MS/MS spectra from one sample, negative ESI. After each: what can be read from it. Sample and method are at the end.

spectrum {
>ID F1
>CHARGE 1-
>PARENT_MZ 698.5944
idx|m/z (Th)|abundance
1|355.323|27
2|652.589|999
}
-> Ion formula C41H80NO7-; adduct and structure open. Class: Sphingolipids. Observed at 18.3 min. CE 21.5.
Peak formulas, by exact mass: 652.589 = C40H78NO5- loss of CH2O2

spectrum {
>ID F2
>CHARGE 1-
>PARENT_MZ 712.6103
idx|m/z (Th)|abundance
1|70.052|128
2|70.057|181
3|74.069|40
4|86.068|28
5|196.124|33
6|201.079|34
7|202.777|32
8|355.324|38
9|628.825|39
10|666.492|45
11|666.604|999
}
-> Ion formula C42H82NO7-; adduct and structure open. Class: Sphingolipids. Observed at 19.0 min. CE 21.5.
Peak formulas, by exact mass: 666.604 = C41H80NO5- loss of CH2O2

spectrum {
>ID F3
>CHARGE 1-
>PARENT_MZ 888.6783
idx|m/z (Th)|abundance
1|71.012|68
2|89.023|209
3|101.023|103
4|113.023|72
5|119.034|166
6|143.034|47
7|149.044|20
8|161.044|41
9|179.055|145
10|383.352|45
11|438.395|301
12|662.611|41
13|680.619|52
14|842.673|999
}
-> Ion formula C49H94NO12-; adduct and structure open. Class: Sphingolipids. Observed at 19.3 min. CE 21.5.
Peak formulas, by exact mass: 842.673 = C48H92NO10- loss of CH2O2; 680.619 = C42H82NO5-; 438.395 = C27H52NO3-; 383.352 = C24H47O3-; 179.055 = C6H11O6-; 161.044 = C6H9O5-

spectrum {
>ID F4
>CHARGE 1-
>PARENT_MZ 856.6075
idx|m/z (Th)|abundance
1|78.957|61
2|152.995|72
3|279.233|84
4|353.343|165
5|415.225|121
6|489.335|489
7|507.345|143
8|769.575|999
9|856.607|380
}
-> Ion formula C47H87NO10P-; adduct and structure open. Class: Glycerophospholipids. Observed at 19.7 min. CE 21.5.
Peak formulas, by exact mass: 856.607 = precursor; 769.575 = C44H82O8P- loss of C3H5NO2; 507.345 = C26H52O7P-; 489.335 = C26H50O6P-; 415.225 = C21H36O6P-; 353.343 = C23H45O2-; 279.233 = C18H31O2-; 152.995 = C3H6O5P-

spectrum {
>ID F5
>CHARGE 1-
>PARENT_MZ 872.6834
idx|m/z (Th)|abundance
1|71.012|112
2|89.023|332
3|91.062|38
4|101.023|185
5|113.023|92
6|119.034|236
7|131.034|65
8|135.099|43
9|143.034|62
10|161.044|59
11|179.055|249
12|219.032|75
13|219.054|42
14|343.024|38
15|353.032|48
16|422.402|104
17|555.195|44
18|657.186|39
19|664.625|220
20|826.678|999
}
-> Ion formula C49H94NO11-; adduct and structure open. Observed at 19.9 min. CE 21.5.
Peak formulas, by exact mass: 826.678 = C48H92NO9- loss of CH2O2; 664.625 = C42H82NO4-; 179.055 = C6H11O6-; 161.044 = C6H9O5-; 143.034 = C6H7O4-; 131.034 = C5H7O4-

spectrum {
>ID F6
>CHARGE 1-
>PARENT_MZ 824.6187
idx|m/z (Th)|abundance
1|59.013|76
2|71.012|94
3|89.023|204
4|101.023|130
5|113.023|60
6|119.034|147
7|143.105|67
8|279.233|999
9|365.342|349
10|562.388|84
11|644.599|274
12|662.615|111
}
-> Likely formula C47H88NO8P ([M-H]-, ion C47H87NO8P-). Class: Glycerophospholipids. Observed at 20.1 min. CE 21.5.
Peak formulas, by exact mass: 644.599 = C42H78NO3-; 562.388 = C29H57NO7P-; 365.342 = C24H45O2-; 279.233 = C18H31O2-

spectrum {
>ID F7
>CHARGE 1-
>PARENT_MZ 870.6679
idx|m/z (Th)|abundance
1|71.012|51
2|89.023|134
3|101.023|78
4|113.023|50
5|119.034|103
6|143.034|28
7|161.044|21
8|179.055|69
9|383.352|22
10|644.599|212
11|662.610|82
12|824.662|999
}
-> Ion formula C49H92NO11-; adduct and structure open. Class: Sphingolipids. Observed at 20.3 min. CE 21.5.
Peak formulas, by exact mass: 824.662 = C48H90NO9- loss of CH2O2; 662.610 = C42H80NO4-; 644.599 = C42H78NO3-; 179.055 = C6H11O6-

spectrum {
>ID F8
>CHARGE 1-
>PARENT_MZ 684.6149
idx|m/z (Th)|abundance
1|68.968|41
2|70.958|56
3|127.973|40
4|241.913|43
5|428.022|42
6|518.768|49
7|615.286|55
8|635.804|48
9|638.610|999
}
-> Ion formula C41H82NO6-; adduct and structure open. Class: Sphingolipids. Observed at 20.4 min. CE 21.5.
Peak formulas, by exact mass: 638.610 = C40H80NO4- loss of CH2O2

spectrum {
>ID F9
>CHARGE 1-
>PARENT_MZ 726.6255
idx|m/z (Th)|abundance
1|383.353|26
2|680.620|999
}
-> Ion formula C43H84NO7-; adduct and structure open. Class: Sphingolipids. Observed at 20.7 min. CE 21.5.
Peak formulas, by exact mass: 680.620 = C42H82NO5- loss of CH2O2

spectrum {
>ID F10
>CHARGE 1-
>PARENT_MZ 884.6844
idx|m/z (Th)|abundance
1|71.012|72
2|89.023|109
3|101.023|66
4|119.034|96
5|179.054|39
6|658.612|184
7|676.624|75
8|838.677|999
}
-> Ion formula C50H94NO11-; adduct and structure open. Class: Sphingolipids. Observed at 20.8 min. CE 21.5.
Peak formulas, by exact mass: 838.677 = C49H92NO9- loss of CH2O2; 676.624 = C43H82NO4-

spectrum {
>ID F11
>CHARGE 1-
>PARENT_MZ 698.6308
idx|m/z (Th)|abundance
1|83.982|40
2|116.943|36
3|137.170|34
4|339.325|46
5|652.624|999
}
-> Ion formula C42H84NO6-; adduct and structure open. Class: Sphingolipids. Observed at 21.0 min. CE 21.5.
Peak formulas, by exact mass: 652.624 = C41H82NO4- loss of CH2O2

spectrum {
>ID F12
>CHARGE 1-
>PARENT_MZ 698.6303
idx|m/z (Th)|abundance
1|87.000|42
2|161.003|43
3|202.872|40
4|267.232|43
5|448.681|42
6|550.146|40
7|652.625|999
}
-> Ion formula C42H84NO6-; adduct and structure open. Class: Sphingolipids. Observed at 21.5 min. CE 21.5.
Peak formulas, by exact mass: 652.625 = C41H82NO4- loss of CH2O2; 267.232 = C17H31O2-

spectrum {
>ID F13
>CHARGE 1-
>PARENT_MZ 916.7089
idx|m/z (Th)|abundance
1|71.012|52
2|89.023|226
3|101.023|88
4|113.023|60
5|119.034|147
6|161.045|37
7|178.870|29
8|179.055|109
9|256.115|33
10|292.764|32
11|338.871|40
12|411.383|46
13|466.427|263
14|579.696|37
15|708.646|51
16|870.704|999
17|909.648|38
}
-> Ion formula C51H98NO12-; adduct and structure open. Class: Sphingolipids. Observed at 21.5 min. CE 21.5.
Peak formulas, by exact mass: 870.704 = C50H96NO10- loss of CH2O2; 466.427 = C29H56NO3-; 179.055 = C6H11O6-; 119.034 = C4H7O4-

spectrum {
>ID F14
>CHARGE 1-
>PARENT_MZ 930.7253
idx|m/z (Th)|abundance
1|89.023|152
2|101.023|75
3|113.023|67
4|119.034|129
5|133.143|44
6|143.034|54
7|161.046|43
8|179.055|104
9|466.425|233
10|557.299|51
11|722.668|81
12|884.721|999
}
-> Ion formula C52H100NO12-; adduct and structure open. Observed at 22.2 min. CE 21.5.
Peak formulas, by exact mass: 884.721 = C51H98NO10- loss of CH2O2; 722.668 = C45H88NO5-; 161.046 = C6H9O5-

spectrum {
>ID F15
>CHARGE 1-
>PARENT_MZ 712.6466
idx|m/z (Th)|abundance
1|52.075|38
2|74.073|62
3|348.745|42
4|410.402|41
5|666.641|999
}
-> Ion formula C43H86NO6-; adduct and structure open. Class: Sphingolipids. Observed at 22.5 min. CE 21.5.
Peak formulas, by exact mass: 666.641 = C42H84NO4- loss of CH2O2

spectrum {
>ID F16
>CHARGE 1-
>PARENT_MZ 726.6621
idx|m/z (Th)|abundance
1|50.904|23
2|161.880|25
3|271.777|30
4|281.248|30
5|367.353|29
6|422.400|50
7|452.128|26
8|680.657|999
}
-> Ion formula C44H88NO6-; adduct and structure open. Class: Sphingolipids. Observed at 23.3 min. CE 21.5.
Peak formulas, by exact mass: 680.657 = C43H86NO4- loss of CH2O2; 422.400 = C27H52NO2-

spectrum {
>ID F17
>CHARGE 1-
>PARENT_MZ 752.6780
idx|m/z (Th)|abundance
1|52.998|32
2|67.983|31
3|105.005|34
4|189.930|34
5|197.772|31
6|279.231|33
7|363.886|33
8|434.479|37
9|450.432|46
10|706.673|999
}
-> Ion formula C46H90NO6-; adduct and structure open. Class: Sphingolipids. Observed at 24.3 min. CE 21.5.
Peak formulas, by exact mass: 706.673 = C45H88NO4- loss of CH2O2; 450.432 = C29H56NO2-

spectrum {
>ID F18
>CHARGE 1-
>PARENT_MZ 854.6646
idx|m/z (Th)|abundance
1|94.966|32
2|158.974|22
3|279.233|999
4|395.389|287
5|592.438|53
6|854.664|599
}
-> Likely formula C49H94NO8P ([M-H]-, ion C49H93NO8P-). Class: Glycerophospholipids. Observed at 24.5 min. CE 21.5.
Peak formulas, by exact mass: 854.664 = precursor; 395.389 = C26H51O2-; 279.233 = C18H31O2-

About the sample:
Source: Solanum lycopersicum
MS platform: Thermo Q Exactive Plus Orbitrap
Preparation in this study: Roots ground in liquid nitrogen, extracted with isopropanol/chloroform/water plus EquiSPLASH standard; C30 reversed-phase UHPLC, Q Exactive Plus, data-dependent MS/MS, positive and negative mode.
Sample metadata: material: roots; strain: Moneymaker; extract: isopropanol/chloroform/methanol lipid extraction; treatment: control (no waterlogging); method: C30 reversed phase, negative mode
Study: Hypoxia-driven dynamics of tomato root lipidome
